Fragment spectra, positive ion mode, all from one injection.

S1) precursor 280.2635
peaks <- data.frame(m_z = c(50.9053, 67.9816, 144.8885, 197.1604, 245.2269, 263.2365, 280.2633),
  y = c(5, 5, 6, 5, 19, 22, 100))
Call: Ion formula C18H34NO+; adduct and structure open. (p = 1.00). Retention time: 3.1 min. CE 23.
Peak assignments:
- 280.2633 precursor
- 263.2365 C18H31O+ (NH3 lost)
- 245.2269 C18H29+ (H2O + NH3 lost)

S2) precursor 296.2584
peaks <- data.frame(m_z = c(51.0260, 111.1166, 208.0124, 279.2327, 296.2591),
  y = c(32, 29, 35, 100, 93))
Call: Ion formula C18H34NO2+; adduct and structure open. (p = 0.97). Retention time: 3.2 min. CE 23.
Peak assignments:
- 296.2591 precursor
- 279.2327 C18H31O2+ (NH3 lost)
- 111.1166 C8H15+ (C10H19NO2 lost)

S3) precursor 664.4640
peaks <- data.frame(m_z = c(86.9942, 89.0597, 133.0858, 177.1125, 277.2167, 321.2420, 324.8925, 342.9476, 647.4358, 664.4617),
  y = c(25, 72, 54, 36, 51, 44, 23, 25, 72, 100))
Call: Ion formula C34H66NO11+; adduct and structure open. (p = 0.99). Retention time: 3.1 min. CE 23.
Peak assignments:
- 664.4617 precursor
- 647.4358 C34H63O11+ (NH3 lost)
- 321.2420 C20H33O3+
- 277.2167 C18H29O2+
- 177.1125 C8H17O4+
- 133.0858 C6H13O3+
- 89.0597 C4H9O2+

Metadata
Organism or sample type: Homo sapiens
MS platform: Thermo Orbitrap Exploris 240
Sample metadata: treatment: HCMV infection (TB40/E-GFP); material: cultured fibroblast cells; time: 48 hours post infection; strain: HFF-hTERT fibroblasts; chromatography: Reversed phase; Phenomenex Kinetex C18 (100 x 2.1mm,2.6um)
Study: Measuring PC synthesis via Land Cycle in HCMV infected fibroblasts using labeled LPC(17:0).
